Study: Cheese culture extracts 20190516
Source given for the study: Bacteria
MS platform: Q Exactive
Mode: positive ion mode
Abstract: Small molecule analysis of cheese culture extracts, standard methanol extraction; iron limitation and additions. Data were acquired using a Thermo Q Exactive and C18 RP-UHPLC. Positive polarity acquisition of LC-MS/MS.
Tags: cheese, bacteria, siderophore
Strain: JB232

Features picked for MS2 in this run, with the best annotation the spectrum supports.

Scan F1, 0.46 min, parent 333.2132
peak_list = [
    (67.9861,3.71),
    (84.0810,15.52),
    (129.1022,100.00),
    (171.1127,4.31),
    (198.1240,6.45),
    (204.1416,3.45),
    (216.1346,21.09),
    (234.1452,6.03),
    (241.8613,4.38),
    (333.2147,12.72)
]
C14H29N4O5+; most likely C14H28N4O5 as [M+H]+. No structure assigned.
Peaks: 84.0810 C5H10N+; 129.1022 C6H13N2O+; 171.1127 C8H15N2O2+; 198.1240 C9H16N3O2+; 216.1346 C9H18N3O3+; 234.1452 C9H20N3O4+ (C5H9NO lost); 333.2147 C14H29N4O5+ (precursor)
Possible structures for C14H28N4O5 [M+H]+ (probability): 0.44 Ser-Lys-Val, CC(C)C(NC(=O)C(CCCCN)NC(=O)C(N)CO)C(=O)O; 0.56 not listed

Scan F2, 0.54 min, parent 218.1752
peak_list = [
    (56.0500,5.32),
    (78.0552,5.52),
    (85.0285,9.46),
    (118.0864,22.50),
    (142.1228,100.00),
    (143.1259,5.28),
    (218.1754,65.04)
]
Ion formula C11H24NO3+; adduct and structure open.
Peaks: 56.0500 C3H6N+; 78.0552 C2H8NO2+; 85.0285 C4H5O2+; 118.0864 C5H12NO2+; 142.1228 C8H16NO+ (C3H8O2 lost); 218.1754 C11H24NO3+ (precursor)

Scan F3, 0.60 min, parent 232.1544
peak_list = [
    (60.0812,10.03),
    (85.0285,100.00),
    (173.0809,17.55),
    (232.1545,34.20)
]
CAR 4:0, C11H22NO4, [M]+ (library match).
Peaks: 60.0812 C3H10N+; 85.0285 C4H5O2+; 173.0809 C8H13O4+ (C3H9N lost); 232.1545 C11H22NO4+ (precursor)

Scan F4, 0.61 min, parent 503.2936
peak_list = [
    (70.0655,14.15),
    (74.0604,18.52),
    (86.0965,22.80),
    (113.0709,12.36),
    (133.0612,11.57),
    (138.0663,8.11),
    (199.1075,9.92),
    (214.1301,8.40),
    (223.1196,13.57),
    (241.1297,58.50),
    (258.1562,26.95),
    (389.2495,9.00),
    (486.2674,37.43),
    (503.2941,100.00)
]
C20H39N8O7+; most likely C20H38N8O7 as [M+H]+. No structure assigned.
Peaks: 70.0655 C4H8N+; 74.0604 C3H8NO+; 86.0965 C5H12N+; 113.0709 C5H9N2O+; 133.0612 C4H9N2O3+; 138.0663 C6H8N3O+; 199.1075 C9H15N2O3+; 214.1301 C8H16N5O2+; 223.1196 C10H15N4O2+; 241.1297 C10H17N4O3+; 258.1562 C10H20N5O3+; 486.2674 C20H36N7O7+ (NH3 lost); 503.2941 C20H39N8O7+ (precursor)

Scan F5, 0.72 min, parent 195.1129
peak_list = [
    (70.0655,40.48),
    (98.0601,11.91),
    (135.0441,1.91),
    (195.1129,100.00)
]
Ion formula C10H15N2O2+; adduct and structure open.
Peaks: 70.0655 C4H8N+; 98.0601 C5H8NO+ (C5H7NO lost); 135.0441 C8H7O2+ (C2H8N2 lost); 195.1129 C10H15N2O2+ (precursor)

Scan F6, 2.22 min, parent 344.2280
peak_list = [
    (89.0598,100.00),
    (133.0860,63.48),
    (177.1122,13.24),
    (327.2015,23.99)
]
Best structure, with high confidence: heptaethylene glycol, OCCOCCOCCOCCOCCOCCOCCO (C14H30O8, [M+NH4]+).
Peaks: 89.0598 C4H9O2+ (*CCOCCO); 133.0860 C6H13O3+ (*CCOCCOCCO); 177.1122 C8H17O4+ (*CCOCCOCCOCCO); 327.2015 C14H31O8+ (NH3 lost)
Possible structures for C14H30O8 [M+NH4]+ (probability): 0.96 heptaethylene glycol, OCCOCCOCCOCCOCCOCCOCCO; 0.04 not listed

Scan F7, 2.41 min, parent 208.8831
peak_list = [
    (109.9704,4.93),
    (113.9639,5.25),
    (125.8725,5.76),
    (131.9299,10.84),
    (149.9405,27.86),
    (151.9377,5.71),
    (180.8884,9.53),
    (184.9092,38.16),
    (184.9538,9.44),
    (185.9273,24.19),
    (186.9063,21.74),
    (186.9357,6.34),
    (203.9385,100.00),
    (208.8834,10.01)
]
No annotation.

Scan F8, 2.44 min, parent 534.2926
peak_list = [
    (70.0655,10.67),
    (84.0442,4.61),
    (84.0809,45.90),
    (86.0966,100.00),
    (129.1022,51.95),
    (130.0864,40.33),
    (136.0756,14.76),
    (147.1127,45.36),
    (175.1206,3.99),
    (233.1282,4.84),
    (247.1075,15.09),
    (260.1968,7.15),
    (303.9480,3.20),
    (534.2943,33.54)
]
C26H40N5O7+; most likely C26H39N5O7 as [M+H]+. No structure assigned.
Peaks: 70.0655 C4H8N+; 84.0442 C4H6NO+; 84.0809 C5H10N+; 86.0966 C5H12N+; 129.1022 C6H13N2O+; 130.0864 C6H12NO2+; 136.0756 C8H10NO+; 147.1127 C6H15N2O2+; 233.1282 C13H17N2O2+; 247.1075 C13H15N2O3+; 260.1968 C12H26N3O3+; 534.2943 C26H40N5O7+ (precursor)
Possible structures for C26H39N5O7 [M+H]+ (probability): 0.12 CC(C)CC(NC(=O)C(Cc1ccc(O)cc1)NC(=O)C1CCC(=O)N1)C(=O)NC(CCCCN)C(=O)O (in silico); 0.05 CCC(C)C(NC(=O)C(Cc1ccc(O)cc1)NC(=O)C1CCC(=O)N1)C(=O)NC(CCCCN)C(=O)O (in silico); 0.83 not listed

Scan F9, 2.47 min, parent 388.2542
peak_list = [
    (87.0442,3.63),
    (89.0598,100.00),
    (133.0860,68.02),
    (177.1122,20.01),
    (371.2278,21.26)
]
Best structure, with high confidence: Octaethylene glycol, OCCOCCOCCOCCOCCOCCOCCOCCO (C16H34O9, [M+NH4]+). Class: Organooxygen compounds.
Peaks: 89.0598 C4H9O2+ (*CCOCCO); 133.0860 C6H13O3+ (*CCOCCOCCO); 177.1122 C8H17O4+ (*CCOCCOCCOCCO); 371.2278 C16H35O9+ (NH3 lost)
Possible structures for C16H34O9 [M+NH4]+ (probability): 0.91 Octaethylene glycol, OCCOCCOCCOCCOCCOCCOCCOCCO; 0.09 not listed

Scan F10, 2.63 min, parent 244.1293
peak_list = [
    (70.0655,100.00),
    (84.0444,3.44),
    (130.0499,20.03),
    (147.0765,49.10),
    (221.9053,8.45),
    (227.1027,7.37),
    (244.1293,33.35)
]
Ion formula C10H18N3O4+; adduct and structure open.
Peaks: 70.0655 C4H8N+; 130.0499 C5H8NO3+; 147.0765 C5H11N2O3+ (C5H7NO lost); 227.1027 C10H15N2O4+ (NH3 lost); 244.1293 C10H18N3O4+ (precursor)

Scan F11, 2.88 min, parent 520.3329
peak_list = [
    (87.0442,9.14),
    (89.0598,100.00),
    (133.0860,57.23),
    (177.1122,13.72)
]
Putatively undecaethylene glycol (C22H46O12, [M+NH4]+): C(COCCOCCOCCO)OCCOCCOCCOCCOCCOCCOCCO.
Peaks: 87.0442 C4H7O2+; 89.0598 C4H9O2+ (*CCOCCO); 133.0860 C6H13O3+ (*CCOCCOCCO); 177.1122 C8H17O4+ (*CCOCCOCCOCCO)

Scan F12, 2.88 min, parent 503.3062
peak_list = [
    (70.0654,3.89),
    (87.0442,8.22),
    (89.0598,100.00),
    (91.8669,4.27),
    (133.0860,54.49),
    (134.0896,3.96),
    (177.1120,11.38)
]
[M+H]+ of undecaethylene glycol (C22H46O12); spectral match. OCCOCCOCCOCCOCCOCCOCCOCCOCCOCCOCCO.
Peaks: 87.0442 C4H7O2+; 89.0598 C4H9O2+ (*CCOCCO); 133.0860 C6H13O3+ (*CCOCCOCCO); 177.1120 C8H17O4+ (*CCOCCOCCOCCO)

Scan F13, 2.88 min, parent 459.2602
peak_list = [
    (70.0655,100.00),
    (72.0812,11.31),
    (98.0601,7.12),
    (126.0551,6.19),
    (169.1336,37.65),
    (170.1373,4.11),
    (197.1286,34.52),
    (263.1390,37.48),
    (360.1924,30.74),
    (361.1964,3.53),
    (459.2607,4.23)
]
C24H35N4O5+; most likely C24H34N4O5 as [M+H]+. No structure assigned.
Peaks: 70.0655 C4H8N+; 72.0812 C4H10N+; 98.0601 C5H8NO+; 126.0551 C6H8NO2+; 169.1336 C9H17N2O+; 197.1286 C10H17N2O2+; 263.1390 C14H19N2O3+; 360.1924 C19H26N3O4+ (C5H9NO lost); 459.2607 C24H35N4O5+ (precursor)
Possible structures for C24H34N4O5 [M+H]+ (probability): 0.22 CC(C)C(N)C(=O)N1CCCC1C(=O)N1CCCC1C(=O)NC(Cc1ccccc1)C(=O)O (in silico); 0.78 not listed

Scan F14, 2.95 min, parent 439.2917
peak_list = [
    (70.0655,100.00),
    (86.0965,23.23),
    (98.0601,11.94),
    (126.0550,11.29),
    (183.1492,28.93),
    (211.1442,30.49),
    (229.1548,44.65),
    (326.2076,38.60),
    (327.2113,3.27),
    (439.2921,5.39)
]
C22H39N4O5+; most likely C22H38N4O5 as [M+H]+. No structure assigned.
Peaks: 70.0655 C4H8N+; 86.0965 C5H12N+; 98.0601 C5H8NO+; 126.0550 C6H8NO2+; 183.1492 C10H19N2O+; 211.1442 C11H19N2O2+; 229.1548 C11H21N2O3+; 326.2076 C16H28N3O4+; 439.2921 C22H39N4O5+ (precursor)
Possible structures for C22H38N4O5 [M+H]+ (probability): 0.04 CC(C)CC(N)C(=O)N1CCCC1C(=O)N1CCCC1C(=O)NC(CC(C)C)C(=O)O; 0.04 CCC(C)C(NC(=O)C1CCCN1C(=O)C1CCCN1C(=O)C(N)CC(C)C)C(=O)O (in silico); 0.03 CCC(C)C(N)C(=O)N1CCCC1C(=O)N1CCCC1C(=O)NC(C(=O)O)C(C)CC (in silico); 0.03 CCC(C)C(N)C(=O)N1CCCC1C(=O)N1CCCC1C(=O)NC(CC(C)C)C(=O)O (in silico); 0.86 not listed

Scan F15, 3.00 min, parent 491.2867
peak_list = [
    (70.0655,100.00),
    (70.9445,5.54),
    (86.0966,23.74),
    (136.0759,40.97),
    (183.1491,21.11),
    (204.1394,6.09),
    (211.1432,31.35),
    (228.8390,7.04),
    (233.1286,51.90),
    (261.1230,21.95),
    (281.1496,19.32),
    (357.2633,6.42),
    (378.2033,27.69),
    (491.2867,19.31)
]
C25H39N4O6+; most likely C25H38N4O6 as [M+H]+. No structure assigned.
Peaks: 70.0655 C4H8N+; 86.0966 C5H12N+; 136.0759 C8H10NO+; 183.1491 C10H19N2O+; 233.1286 C13H17N2O2+; 261.1230 C14H17N2O3+; 281.1496 C14H21N2O4+; 378.2033 C19H28N3O5+; 491.2867 C25H39N4O6+ (precursor)
Possible structures for C25H38N4O6 [M+H]+ (probability): 0.22 CCC(C)C(N)C(=O)N1CCCC1C(=O)NC(Cc1ccc(O)cc1)C(=O)NC(C(=O)O)C(C)C (in silico); 0.78 not listed

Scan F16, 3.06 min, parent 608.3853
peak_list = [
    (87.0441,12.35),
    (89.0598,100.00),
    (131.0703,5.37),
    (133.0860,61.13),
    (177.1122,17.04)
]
[M+NH4]+ of C26H54O14. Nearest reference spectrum HO-PEG13-OH, C(COCCOCCOCCOCCOCCOCCOCCOCCO)OCCOCCOCCOCCO; the fit is partial, so an isomer is as likely.
Peaks: 87.0441 C4H7O2+; 89.0598 C4H9O2+; 133.0860 C6H13O3+; 177.1122 C8H17O4+

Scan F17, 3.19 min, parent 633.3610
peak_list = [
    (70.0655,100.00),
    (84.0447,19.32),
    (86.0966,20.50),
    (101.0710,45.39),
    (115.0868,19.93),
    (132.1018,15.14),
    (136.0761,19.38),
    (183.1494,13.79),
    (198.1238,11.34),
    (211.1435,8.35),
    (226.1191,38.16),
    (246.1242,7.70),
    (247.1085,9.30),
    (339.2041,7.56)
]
C31H49N6O8+; most likely C31H48N6O8 as [M+H]+. No structure assigned.
Peaks: 70.0655 C4H8N+; 84.0447 C4H6NO+; 86.0966 C5H12N+; 101.0710 C4H9N2O+; 115.0868 C5H11N2O+; 132.1018 C6H14NO2+; 136.0761 C8H10NO+; 183.1494 C10H19N2O+; 198.1238 C9H16N3O2+; 211.1435 C11H19N2O2+; 226.1191 C10H16N3O3+; 246.1242 C13H16N3O2+; 247.1085 C13H15N2O3+

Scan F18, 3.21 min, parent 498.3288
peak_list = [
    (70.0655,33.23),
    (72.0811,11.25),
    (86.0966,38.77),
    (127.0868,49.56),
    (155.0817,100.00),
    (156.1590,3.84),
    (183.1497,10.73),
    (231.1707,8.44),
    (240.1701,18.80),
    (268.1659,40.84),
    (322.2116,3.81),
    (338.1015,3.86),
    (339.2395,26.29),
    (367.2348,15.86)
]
C24H44N5O6+; most likely C24H43N5O6 as [M+H]+. No structure assigned.
Peaks: 70.0655 C4H8N+; 72.0811 C4H10N+; 86.0966 C5H12N+; 127.0868 C6H11N2O+; 155.0817 C7H11N2O2+; 183.1497 C10H19N2O+; 231.1707 C11H23N2O3+; 240.1701 C12H22N3O2+; 268.1659 C13H22N3O3+; 339.2395 C17H31N4O3+; 367.2348 C18H31N4O4+

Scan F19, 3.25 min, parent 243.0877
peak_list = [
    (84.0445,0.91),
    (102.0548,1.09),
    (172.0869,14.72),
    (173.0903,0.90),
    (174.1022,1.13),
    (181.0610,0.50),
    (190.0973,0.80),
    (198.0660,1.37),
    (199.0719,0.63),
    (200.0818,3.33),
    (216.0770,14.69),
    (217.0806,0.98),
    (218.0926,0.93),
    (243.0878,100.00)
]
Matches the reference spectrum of lumichrome. Formula C12H10N4O2, ion [M+H]+, structure Cc1cc2nc3nc(O)nc(O)c3nc2cc1C.
Peaks: 172.0869 C10H10N3+ (C2HNO2 lost); 198.0660 C11H8N3O+ (CH3NO lost); 200.0818 C11H10N3O+ (HNCO lost); 216.0770 C11H10N3O2+ (HCN lost); 243.0878 C12H11N4O2+ (precursor)

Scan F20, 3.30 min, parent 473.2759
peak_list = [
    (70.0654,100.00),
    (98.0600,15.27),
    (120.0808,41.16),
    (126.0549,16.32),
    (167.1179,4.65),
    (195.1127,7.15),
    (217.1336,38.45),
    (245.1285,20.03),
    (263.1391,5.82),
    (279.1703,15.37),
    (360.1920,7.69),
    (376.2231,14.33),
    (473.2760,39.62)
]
C25H37N4O5+; most likely C25H36N4O5 as [M+H]+. No structure assigned.
Peaks: 70.0654 C4H8N+; 98.0600 C5H8NO+; 120.0808 C8H10N+; 126.0549 C6H8NO2+; 167.1179 C9H15N2O+; 195.1127 C10H15N2O2+; 217.1336 C13H17N2O+; 245.1285 C14H17N2O2+; 263.1391 C14H19N2O3+; 279.1703 C15H23N2O3+; 360.1920 C19H26N3O4+; 376.2231 C20H30N3O4+ (C5H7NO lost); 473.2760 C25H37N4O5+ (precursor)
Possible structures for C25H36N4O5 [M+H]+ (probability): 0.16 CC(C)CC(NC(=O)C(Cc1ccccc1)NC(=O)C1CCCN1C(=O)C1CCCN1)C(=O)O (in silico); 0.07 CCC(C)C(NC(=O)C(Cc1ccccc1)NC(=O)C1CCCN1C(=O)C1CCCN1)C(=O)O (in silico); 0.77 not listed

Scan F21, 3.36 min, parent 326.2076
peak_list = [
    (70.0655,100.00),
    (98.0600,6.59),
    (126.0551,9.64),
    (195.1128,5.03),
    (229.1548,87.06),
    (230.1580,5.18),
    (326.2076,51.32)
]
Ion formula C16H28N3O4+; adduct and structure open.
Peaks: 70.0655 C4H8N+; 98.0600 C5H8NO+; 126.0551 C6H8NO2+; 195.1128 C10H15N2O2+; 229.1548 C11H21N2O3+ (C5H7NO lost); 326.2076 C16H28N3O4+ (precursor)

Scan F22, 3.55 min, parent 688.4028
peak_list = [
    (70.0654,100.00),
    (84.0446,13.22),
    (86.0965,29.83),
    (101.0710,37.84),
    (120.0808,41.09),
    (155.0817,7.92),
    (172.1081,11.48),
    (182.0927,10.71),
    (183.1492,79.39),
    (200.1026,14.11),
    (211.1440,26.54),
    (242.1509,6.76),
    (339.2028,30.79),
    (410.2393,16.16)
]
C34H54N7O8+; most likely C34H53N7O8 as [M+H]+. No structure assigned. Class: Polypeptides.
Peaks: 70.0654 C4H8N+; 84.0446 C4H6NO+; 86.0965 C5H12N+; 101.0710 C4H9N2O+; 120.0808 C8H10N+; 155.0817 C7H11N2O2+; 172.1081 C7H14N3O2+; 182.0927 C8H12N3O2+; 183.1492 C10H19N2O+; 200.1026 C8H14N3O3+; 211.1440 C11H19N2O2+; 242.1509 C11H20N3O3+; 339.2028 C16H27N4O4+; 410.2393 C19H32N5O5+

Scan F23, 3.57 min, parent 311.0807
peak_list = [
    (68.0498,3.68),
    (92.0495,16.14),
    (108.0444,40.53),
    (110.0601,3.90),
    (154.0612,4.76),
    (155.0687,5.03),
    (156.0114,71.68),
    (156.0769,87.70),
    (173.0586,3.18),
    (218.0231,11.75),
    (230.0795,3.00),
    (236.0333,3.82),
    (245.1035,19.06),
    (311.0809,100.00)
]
Level 2: Sulfadimethoxine | C12H14N4O4S | [M+H]+ | COc1cc(NS(=O)(=O)c2ccc(N)cc2)nc(OC)n1 Ambiguous: Sulfadoxine (COc1ncnc(NS(=O)(=O)c2ccc(N)cc2)c1OC) fits too.
Peaks: 92.0495 C6H6N+; 108.0444 C6H6NO+; 110.0601 C6H8NO+; 154.0612 C6H8N3O2+; 156.0114 C6H6NO2S+; 156.0769 C6H10N3O2+; 218.0231 C6H8N3O4S+ (C6H7N lost); 245.1035 C12H13N4O2+ (H2O2S lost); 311.0809 C12H15N4O4S+ (precursor)

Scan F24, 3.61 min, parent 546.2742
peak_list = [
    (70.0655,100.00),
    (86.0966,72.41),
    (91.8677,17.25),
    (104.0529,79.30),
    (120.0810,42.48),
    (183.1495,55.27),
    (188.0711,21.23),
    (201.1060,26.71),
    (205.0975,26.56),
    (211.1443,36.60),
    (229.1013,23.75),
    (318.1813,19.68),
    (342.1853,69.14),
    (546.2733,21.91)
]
C27H40N5O5S+; most likely C27H39N5O5S as [M+H]+. No structure assigned.
Peaks: 70.0655 C4H8N+; 86.0966 C5H12N+; 104.0529 C4H10NS+; 120.0810 C8H10N+; 183.1495 C10H19N2O+; 188.0711 C11H10NO2+; 201.1060 C9H17N2OS+; 205.0975 C11H13N2O2+; 211.1443 C11H19N2O2+; 318.1813 C17H24N3O3+; 546.2733 C27H40N5O5S+ (precursor)
Possible structures for C27H39N5O5S [M+H]+ (probability): 0.08 CSCCC(N)C(=O)N1CCCC1C(=O)NC(CC(C)C)C(=O)NC(Cc1c[nH]c2ccccc12)C(=O)O (in silico); 0.06 CCC(C)C(NC(=O)C1CCCN1C(=O)C(N)CCSC)C(=O)NC(Cc1c[nH]c2ccccc12)C(=O)O (in silico); 0.86 not listed

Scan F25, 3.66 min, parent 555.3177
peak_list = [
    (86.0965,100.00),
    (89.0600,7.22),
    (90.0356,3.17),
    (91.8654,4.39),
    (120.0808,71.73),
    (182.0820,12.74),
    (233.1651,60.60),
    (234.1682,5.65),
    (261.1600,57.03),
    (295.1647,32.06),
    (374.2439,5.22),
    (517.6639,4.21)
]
C30H43N4O6+; most likely C30H42N4O6 as [M+H]+. No structure assigned.
Peaks: 86.0965 C5H12N+; 120.0808 C8H10N+; 182.0820 C9H12NO3+; 233.1651 C14H21N2O+; 261.1600 C15H21N2O2+; 295.1647 C15H23N2O4+; 374.2439 C21H32N3O3+
Possible structures for C30H42N4O6 [M+H]+ (probability): 0.07 CC(C)CC(NC(=O)C(N)Cc1ccccc1)C(=O)NC(CC(C)C)C(=O)NC(Cc1ccc(O)cc1)C(=O)O (in silico); 0.04 CCC(C)C(NC(=O)C(N)Cc1ccccc1)C(=O)NC(CC(C)C)C(=O)NC(Cc1ccc(O)cc1)C(=O)O (in silico); 0.89 not listed

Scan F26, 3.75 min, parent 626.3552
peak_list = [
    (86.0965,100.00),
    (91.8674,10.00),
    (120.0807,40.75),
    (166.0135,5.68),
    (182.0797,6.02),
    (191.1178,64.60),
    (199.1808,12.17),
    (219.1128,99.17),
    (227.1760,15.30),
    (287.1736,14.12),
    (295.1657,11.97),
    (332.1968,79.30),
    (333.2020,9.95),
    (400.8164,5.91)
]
C33H48N5O7+; most likely C33H47N5O7 as [M+H]+. No structure assigned.
Peaks: 86.0965 C5H12N+; 120.0807 C8H10N+; 166.0135 C7H4NO4+; 191.1178 C11H15N2O+; 199.1808 C11H23N2O+; 219.1128 C12H15N2O2+; 227.1760 C12H23N2O2+; 295.1657 C15H23N2O4+; 332.1968 C18H26N3O3+
Possible structures for C33H47N5O7 [M+H]+ (probability): 0.10 CC(C)CC(NC(=O)C(CC(C)C)NC(=O)C(Cc1ccccc1)NC(=O)C(C)N)C(=O)NC(Cc1ccc(O)cc1)C(=O)O (in silico); 0.90 not listed

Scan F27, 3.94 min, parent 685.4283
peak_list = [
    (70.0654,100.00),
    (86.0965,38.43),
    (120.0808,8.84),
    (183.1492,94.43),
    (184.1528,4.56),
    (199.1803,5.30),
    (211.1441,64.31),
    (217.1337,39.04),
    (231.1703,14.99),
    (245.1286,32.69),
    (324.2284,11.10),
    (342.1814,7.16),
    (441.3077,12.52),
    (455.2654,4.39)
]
C36H57N6O7+; most likely C36H56N6O7 as [M+H]+. No structure assigned.
Peaks: 70.0654 C4H8N+; 86.0965 C5H12N+; 120.0808 C8H10N+; 183.1492 C10H19N2O+; 199.1803 C11H23N2O+; 211.1441 C11H19N2O2+; 217.1337 C13H17N2O+; 231.1703 C11H23N2O3+; 245.1286 C14H17N2O2+; 324.2284 C17H30N3O3+; 342.1814 C19H24N3O3+; 441.3077 C22H41N4O5+; 455.2654 C25H35N4O4+
Possible structures for C36H56N6O7 [M+H]+ (probability): 0.30 CCC(C)C(NC(=O)C(NC(=O)C1CCCN1C(=O)C(Cc1ccccc1)NC(=O)C1CCCN1)C(C)CC)C(=O)NC(C(=O)O)C(C)C; 0.70 not listed

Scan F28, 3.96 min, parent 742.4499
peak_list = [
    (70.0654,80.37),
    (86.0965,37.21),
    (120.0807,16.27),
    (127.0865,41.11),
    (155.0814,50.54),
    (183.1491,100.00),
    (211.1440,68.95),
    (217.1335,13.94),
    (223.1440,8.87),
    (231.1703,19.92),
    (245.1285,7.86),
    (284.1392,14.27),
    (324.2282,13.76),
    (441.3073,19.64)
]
C38H60N7O8+; most likely C38H59N7O8 as [M+H]+. No structure assigned.
Peaks: 70.0654 C4H8N+; 86.0965 C5H12N+; 120.0807 C8H10N+; 127.0865 C6H11N2O+; 155.0814 C7H11N2O2+; 183.1491 C10H19N2O+; 211.1440 C11H19N2O2+; 217.1335 C13H17N2O+; 223.1440 C12H19N2O2+; 231.1703 C11H23N2O3+; 245.1285 C14H17N2O2+; 284.1392 C16H18N3O2+; 324.2282 C17H30N3O3+; 441.3073 C22H41N4O5+
Possible structures for C38H59N7O8 [M+H]+ (probability): 0.48 CCC(C)C(NC(=O)C(NC(=O)C1CCCN1C(=O)C(Cc1ccccc1)NC(=O)C1CCCN1C(=O)CN)C(C)CC)C(=O)NC(C(=O)O)C(C)C; 0.12 CCC(C)C(NC(=O)C1CCCN1C(=O)C(Cc1ccccc1)NC(=O)C1CCCN1C(=O)CN)C(=O)NC(CC(C)C)C(=O)NC(C(=O)O)C(C)C; 0.40 not listed

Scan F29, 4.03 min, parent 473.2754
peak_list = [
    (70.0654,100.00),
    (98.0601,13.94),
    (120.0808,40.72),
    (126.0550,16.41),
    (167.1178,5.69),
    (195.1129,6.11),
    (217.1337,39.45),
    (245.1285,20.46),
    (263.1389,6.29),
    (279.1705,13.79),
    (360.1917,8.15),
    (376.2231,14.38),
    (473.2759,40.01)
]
C25H37N4O5+; most likely C25H36N4O5 as [M+H]+. No structure assigned.
Peaks: 70.0654 C4H8N+; 98.0601 C5H8NO+; 120.0808 C8H10N+; 126.0550 C6H8NO2+; 167.1178 C9H15N2O+; 195.1129 C10H15N2O2+; 217.1337 C13H17N2O+; 245.1285 C14H17N2O2+; 263.1389 C14H19N2O3+; 279.1705 C15H23N2O3+; 360.1917 C19H26N3O4+; 376.2231 C20H30N3O4+ (C5H7NO lost); 473.2759 C25H37N4O5+ (precursor)
Possible structures for C25H36N4O5 [M+H]+ (probability): 0.16 CC(C)CC(NC(=O)C(Cc1ccccc1)NC(=O)C1CCCN1C(=O)C1CCCN1)C(=O)O (in silico); 0.07 CCC(C)C(NC(=O)C(Cc1ccccc1)NC(=O)C1CCCN1C(=O)C1CCCN1)C(=O)O (in silico); 0.77 not listed

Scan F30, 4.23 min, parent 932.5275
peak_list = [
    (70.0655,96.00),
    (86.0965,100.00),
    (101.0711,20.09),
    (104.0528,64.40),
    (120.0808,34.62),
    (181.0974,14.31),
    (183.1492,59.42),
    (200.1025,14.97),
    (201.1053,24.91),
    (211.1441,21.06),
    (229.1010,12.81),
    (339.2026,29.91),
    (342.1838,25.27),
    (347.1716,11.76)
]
C45H74N9O10S+; most likely C45H73N9O10S as [M+H]+. No structure assigned. Class: Polypeptides.
Peaks: 70.0655 C4H8N+; 86.0965 C5H12N+; 101.0711 C4H9N2O+; 104.0528 C4H10NS+; 120.0808 C8H10N+; 183.1492 C10H19N2O+; 200.1025 C8H14N3O3+
